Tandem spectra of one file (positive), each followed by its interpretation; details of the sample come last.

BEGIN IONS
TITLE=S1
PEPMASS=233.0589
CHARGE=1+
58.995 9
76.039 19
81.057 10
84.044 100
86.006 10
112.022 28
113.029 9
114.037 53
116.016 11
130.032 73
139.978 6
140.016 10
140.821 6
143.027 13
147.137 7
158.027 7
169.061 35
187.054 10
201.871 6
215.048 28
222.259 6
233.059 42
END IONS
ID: Ion formula C8H13N2O4S+; adduct and structure open. Class: Carboxylic acids and derivatives. Eluted at 168 s.
Assigned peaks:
- 233.059 precursor
- 215.048 C8H11N2O3S+
- 187.054 C7H11N2O2S+
- 169.061 C7H9N2O3+
- 158.027 C6H8NO2S+
- 143.027 C5H7N2OS+
- 140.016 C6H6NOS+
- 130.032 C5H8NOS+
- 116.016 C4H6NOS+
- 114.037 C5H8NS+
- 112.022 C5H6NS+
- 86.006 C3H4NS+
- 84.044 C4H6NO+
- 76.039 C2H6NO2+
- 58.995 C2H3S+

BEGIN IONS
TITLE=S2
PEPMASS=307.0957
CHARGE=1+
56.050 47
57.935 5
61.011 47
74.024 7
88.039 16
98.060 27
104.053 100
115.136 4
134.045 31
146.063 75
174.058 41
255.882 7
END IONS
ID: Likely formula C11H18N2O6S ([M+H]+, ion C11H19N2O6S+). Class: Carboxylic acids and derivatives. Eluted at 178 s.
Assigned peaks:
- 174.058 C7H12NO2S+
- 146.063 C6H12NOS+
- 134.045 C4H8NO4+
- 104.053 C4H10NS+
- 98.060 C5H8NO+
- 88.039 C3H6NO2+
- 74.024 C2H4NO2+
- 61.011 C2H5S+
- 56.050 C3H6N+
Chance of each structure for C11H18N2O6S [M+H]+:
- CSCCC(NC(C)=O)C(=O)NC(CC(=O)O)C(=O)O (in silico): 0.23
- none of these: 0.77

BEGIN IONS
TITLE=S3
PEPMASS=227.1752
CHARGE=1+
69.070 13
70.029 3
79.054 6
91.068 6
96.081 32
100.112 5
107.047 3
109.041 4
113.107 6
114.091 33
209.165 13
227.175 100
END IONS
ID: Ion formula C12H23N2O2+; adduct and structure open. Eluted at 183 s.
Assigned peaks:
- 227.175 precursor
- 209.165 C12H21N2O+
- 114.091 C6H12NO+
- 113.107 C6H13N2+
- 100.112 C6H14N+
- 96.081 C6H10N+
- 79.054 C6H7+
- 70.029 C3H4NO+
- 69.070 C5H9+

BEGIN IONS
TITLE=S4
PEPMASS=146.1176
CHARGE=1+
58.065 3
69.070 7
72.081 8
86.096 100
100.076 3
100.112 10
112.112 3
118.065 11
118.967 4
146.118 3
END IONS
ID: Ion formula C7H16NO2+; adduct and structure open. Class: Carboxylic acids and derivatives. Eluted at 184 s.
Assigned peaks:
- 146.118 precursor
- 100.112 C6H14N+
- 86.096 C5H12N+
- 72.081 C4H10N+
- 69.070 C5H9+

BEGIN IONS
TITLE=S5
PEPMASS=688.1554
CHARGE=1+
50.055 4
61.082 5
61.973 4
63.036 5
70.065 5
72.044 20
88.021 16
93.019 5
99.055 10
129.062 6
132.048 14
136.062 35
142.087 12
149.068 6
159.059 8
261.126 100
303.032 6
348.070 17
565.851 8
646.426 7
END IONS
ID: Best structure, with high confidence: 3'-Dephosphocoenzyme A, CC(C)(COP(=O)(O)OP(=O)(O)OCC1OC(n2cnc3c(N)ncnc32)C(O)C1O)C(O)C(=O)NCCC(=O)NCCS (C21H35N7O13P2S, [M+H]+). Class: Purine nucleotides. Eluted at 186 s.
Assigned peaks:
- 159.059 C6H11N2OS+
- 142.087 C7H12NO2+
- 136.062 C5H6N5+ protonated adenine
- 132.048 C5H10NOS+
- 99.055 C4H7N2O+
- 88.021 C3H6NS+
- 72.044 C3H6NO+
- 70.065 C4H8N+
Chance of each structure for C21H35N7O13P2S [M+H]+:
- 3'-Dephosphocoenzyme A, CC(C)(COP(=O)(O)OP(=O)(O)OCC1OC(n2cnc3c(N)ncnc32)C(O)C1O)C(O)C(=O)NCCC(=O)NCCS: 0.95
- none of these: 0.05

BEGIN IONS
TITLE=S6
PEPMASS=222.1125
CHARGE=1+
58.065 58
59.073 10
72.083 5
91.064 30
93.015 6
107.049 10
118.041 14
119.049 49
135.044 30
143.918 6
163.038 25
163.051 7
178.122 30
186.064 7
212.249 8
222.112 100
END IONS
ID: Ion formula C12H16NO3+; adduct and structure open. Eluted at 188 s.
Assigned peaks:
- 222.112 precursor
- 178.122 C11H16NO+
- 163.038 C9H7O3+
- 135.044 C8H7O2+
- 119.049 C8H7O+
- 118.041 C8H6O+•
- 107.049 C7H7O+
- 58.065 C3H8N+

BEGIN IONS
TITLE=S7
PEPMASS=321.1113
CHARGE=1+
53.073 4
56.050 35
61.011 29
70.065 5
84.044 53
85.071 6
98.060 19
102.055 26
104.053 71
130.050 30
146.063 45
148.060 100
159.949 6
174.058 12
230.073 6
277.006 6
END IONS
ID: Likely formula C12H20N2O6S ([M+H]+, ion C12H21N2O6S+). Class: Carboxylic acids and derivatives. Eluted at 190 s.
Assigned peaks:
- 174.058 C7H12NO2S+
- 148.060 C5H10NO4+
- 146.063 C6H12NOS+
- 130.050 C5H8NO3+
- 104.053 C4H10NS+
- 102.055 C4H8NO2+
- 98.060 C5H8NO+
- 84.044 C4H6NO+
- 70.065 C4H8N+
- 61.011 C2H5S+
- 56.050 C3H6N+
Chance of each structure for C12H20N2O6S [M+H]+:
- CSCCC(NC(C)=O)C(=O)NC(CCC(=O)O)C(=O)O (in silico): 0.23
- none of these: 0.77

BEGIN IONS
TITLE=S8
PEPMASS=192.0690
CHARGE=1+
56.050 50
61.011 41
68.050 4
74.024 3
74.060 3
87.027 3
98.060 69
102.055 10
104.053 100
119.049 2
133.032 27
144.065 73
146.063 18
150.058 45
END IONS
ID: [M+H]+, C7H13NO3S, CSCCC(NC(C)=O)C(=O)O, N-acetyl-dl-methionine [level 2] The isomer CCCC(=O)NC(CS)C(=O)O fits about as well. (Carboxylic acids and derivatives). Eluted at 195 s.
Assigned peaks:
- 150.058 C5H12NO2S+
- 146.063 C6H12NOS+
- 144.065 C6H10NO3+
- 133.032 C5H9O2S+
- 104.053 C4H10NS+
- 102.055 C4H8NO2+
- 98.060 C5H8NO+
- 87.027 C4H7S+
- 74.060 C3H8NO+
- 74.024 C2H4NO2+
- 68.050 C4H6N+
- 61.011 C2H5S+
- 56.050 C3H6N+

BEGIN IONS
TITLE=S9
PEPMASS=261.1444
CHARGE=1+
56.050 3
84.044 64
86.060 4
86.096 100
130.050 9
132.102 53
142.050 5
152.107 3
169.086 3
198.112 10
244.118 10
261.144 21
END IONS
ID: Putatively gamma-Glutamylleucine (C11H20N2O5, [M+H]+): CC(C)CC(N=C(O)CCC(N)C(=O)O)C(=O)O Isomers are not excluded. Compound class: Carboxylic acids and derivatives. Eluted at 197 s.
Assigned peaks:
- 261.144 precursor
- 244.118 C11H18NO5+
- 198.112 C10H16NO3+
- 169.086 C9H13O3+
- 152.107 C9H14NO+
- 142.050 C6H8NO3+
- 132.102 C6H14NO2+
- 130.050 C5H8NO3+
- 86.096 C5H12N+
- 86.060 C4H8NO+
- 84.044 C4H6NO+
- 56.050 C3H6N+

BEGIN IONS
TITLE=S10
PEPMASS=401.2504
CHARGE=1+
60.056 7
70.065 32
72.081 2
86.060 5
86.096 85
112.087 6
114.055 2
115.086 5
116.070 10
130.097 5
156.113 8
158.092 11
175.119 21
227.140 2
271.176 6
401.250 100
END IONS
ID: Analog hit: Pyroglutamylisoleucylarginine | CCC(C)C(NC(=O)C1CCC(=O)N1)C(=O)NC(CCCN=C(N)N)C(=O)O | [M+H]+ | delta +2.0157 | +H2. Ion C17H33N6O5+, neutral C17H32N6O5. The formula is firmer than the structure. Eluted at 198 s.
Assigned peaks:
- 401.250 precursor
- 271.176 C12H23N4O3+
- 227.140 C11H19N2O3+
- 175.119 C6H15N4O2+
- 158.092 C6H12N3O2+
- 156.113 C7H14N3O+
- 130.097 C5H12N3O+
- 116.070 C5H10NO2+
- 115.086 C5H11N2O+
- 112.087 C5H10N3+
- 86.096 C5H12N+
- 86.060 C4H8NO+
- 72.081 C4H10N+
- 70.065 C4H8N+

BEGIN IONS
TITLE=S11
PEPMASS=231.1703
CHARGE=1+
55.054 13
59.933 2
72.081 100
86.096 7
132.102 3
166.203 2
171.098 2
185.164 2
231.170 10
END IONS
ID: Likely formula C11H22N2O3 ([M+H]+, ion C11H23N2O3+). Class: Carboxylic acids and derivatives. Eluted at 200 s.
Assigned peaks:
- 231.170 precursor
- 86.096 C5H12N+
- 72.081 C4H10N+
- 55.054 C4H7+
Chance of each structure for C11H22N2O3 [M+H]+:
- Valylleucine, CC(C)CC(NC(=O)C(N)C(C)C)C(=O)O: 0.08
- ValylIsoleucine, CCC(C)C(NC(=O)C(N)C(C)C)C(=O)O: 0.05
- none of these: 0.87

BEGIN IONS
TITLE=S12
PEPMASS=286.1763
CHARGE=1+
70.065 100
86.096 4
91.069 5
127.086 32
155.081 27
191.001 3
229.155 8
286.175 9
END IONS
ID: Likely formula C13H23N3O4 ([M+H]+, ion C13H24N3O4+). Eluted at 204 s.
Assigned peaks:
- 286.175 precursor
- 229.155 C11H21N2O3+
- 155.081 C7H11N2O2+
- 127.086 C6H11N2O+
- 86.096 C5H12N+
- 70.065 C4H8N+
Chance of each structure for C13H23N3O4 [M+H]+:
- Gly-Pro-Ile, CCC(C)C(NC(=O)C1CCCN1C(=O)CN)C(=O)O: 0.16
- Gly-Pro-Leu, CC(C)CC(NC(=O)C1CCCN1C(=O)CN)C(=O)O: 0.10
- none of these: 0.74

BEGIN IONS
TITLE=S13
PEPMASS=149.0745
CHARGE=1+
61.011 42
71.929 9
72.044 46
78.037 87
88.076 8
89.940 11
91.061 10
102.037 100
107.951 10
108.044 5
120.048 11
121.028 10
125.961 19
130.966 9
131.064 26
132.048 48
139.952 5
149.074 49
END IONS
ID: Ion formula C5H13N2OS+; adduct and structure open. Class: Carboxylic acids and derivatives. Eluted at 207 s.
Assigned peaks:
- 149.074 precursor
- 132.048 C5H10NOS+
- 131.064 C5H11N2S+
- 120.048 C4H10NOS+
- 102.037 C4H8NS+
- 88.076 C4H10NO+
- 78.037 C2H8NS+
- 72.044 C3H6NO+
- 61.011 C2H5S+

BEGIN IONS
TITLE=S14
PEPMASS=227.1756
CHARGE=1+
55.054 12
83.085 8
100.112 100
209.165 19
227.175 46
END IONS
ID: Ion formula C12H23N2O2+; adduct and structure open. Eluted at 207 s.
Assigned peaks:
- 227.175 precursor
- 209.165 C12H21N2O+
- 100.112 C6H14N+
- 83.085 C6H11+
- 55.054 C4H7+

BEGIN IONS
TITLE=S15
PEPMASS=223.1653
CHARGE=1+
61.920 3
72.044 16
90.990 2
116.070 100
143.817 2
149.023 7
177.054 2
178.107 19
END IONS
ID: Likely formula C9H19NO4 ([M+NH4]+, ion C9H23N2O4+). Class: Carboxylic acids and derivatives. Eluted at 209 s.
Assigned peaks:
- 178.107 C7H16NO4+
- 116.070 C5H10NO2+
- 72.044 C3H6NO+
Chance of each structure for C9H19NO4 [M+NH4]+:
- CCOCCOCCOC(=O)N(C)C (in silico): 0.14
- none of these: 0.86

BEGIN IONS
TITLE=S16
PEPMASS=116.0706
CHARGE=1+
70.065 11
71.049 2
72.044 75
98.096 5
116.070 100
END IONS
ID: Ion formula C5H10NO2+; adduct and structure open. May be an in-source fragment. Eluted at 210 s.
Assigned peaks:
- 116.070 precursor
- 72.044 C3H6NO+
- 70.065 C4H8N+

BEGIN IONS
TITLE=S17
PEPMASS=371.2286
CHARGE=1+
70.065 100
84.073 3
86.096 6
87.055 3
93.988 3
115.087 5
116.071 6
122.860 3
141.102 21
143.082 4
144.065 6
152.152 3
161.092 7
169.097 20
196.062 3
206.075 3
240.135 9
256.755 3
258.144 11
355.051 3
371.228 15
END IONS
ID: Likely formula C17H30N4O5 ([M+H]+, ion C17H31N4O5+). Eluted at 212 s.
Assigned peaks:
- 371.228 precursor
- 258.144 C11H20N3O4+
- 240.135 C11H18N3O3+
- 169.097 C8H13N2O2+
- 161.092 C6H13N2O3+
- 144.065 C6H10NO3+
- 141.102 C7H13N2O+
- 116.071 C5H10NO2+
- 115.087 C5H11N2O+
- 86.096 C5H12N+
- 70.065 C4H8N+

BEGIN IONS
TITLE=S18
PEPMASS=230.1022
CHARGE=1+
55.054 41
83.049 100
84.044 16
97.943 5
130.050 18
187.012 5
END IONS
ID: Likely formula C10H15NO5 ([M+H]+, ion C10H16NO5+). Class: Carboxylic acids and derivatives. Eluted at 212 s.
Assigned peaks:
- 130.050 C5H8NO3+
- 84.044 C4H6NO+
- 83.049 C5H7O+
- 55.054 C4H7+
Chance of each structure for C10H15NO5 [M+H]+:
- 2-(2-methylbut-2-enoylamino)pentanedioic acid, CC=C(C)C(=O)NC(CCC(=O)O)C(=O)O: 0.42
- none of these: 0.58

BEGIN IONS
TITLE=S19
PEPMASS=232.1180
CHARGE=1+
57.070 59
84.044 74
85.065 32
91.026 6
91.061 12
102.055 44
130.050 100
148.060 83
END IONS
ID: Likely formula C10H17NO5 ([M+H]+, ion C10H18NO5+). Class: Carboxylic acids and derivatives. Eluted at 218 s.
Assigned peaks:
- 148.060 C5H10NO4+
- 130.050 C5H8NO3+
- 102.055 C4H8NO2+
- 85.065 C5H9O+
- 84.044 C4H6NO+
- 57.070 C4H9+
Chance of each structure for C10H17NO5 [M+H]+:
- CC(C)CC(=O)NC(CCC(=O)O)C(=O)O: 0.32
- Glu-C5:0, CCCCC(=O)NC(CCC(=O)O)C(=O)O (in silico): 0.03
- none of these: 0.65

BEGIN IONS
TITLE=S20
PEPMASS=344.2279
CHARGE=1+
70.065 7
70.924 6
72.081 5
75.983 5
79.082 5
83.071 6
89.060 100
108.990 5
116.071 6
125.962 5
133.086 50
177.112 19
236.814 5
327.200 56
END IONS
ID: Best structure, with high confidence: heptaethylene glycol, OCCOCCOCCOCCOCCOCCOCCO (C14H30O8, [M+NH4]+). Class: Organooxygen compounds. Eluted at 223 s.
Assigned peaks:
- 327.200 C14H31O8+
- 177.112 C8H17O4+
- 133.086 C6H13O3+
- 89.060 C4H9O2+
Chance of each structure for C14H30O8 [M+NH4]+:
- heptaethylene glycol, OCCOCCOCCOCCOCCOCCOCCO: 0.93
- none of these: 0.07

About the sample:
Source: Mus musculus
Instrument: Q Exactive
Sample metadata: genotype: wild type; material: feces; extract: 70% methanol
Dataset: BAAT knockout mouse metabolome
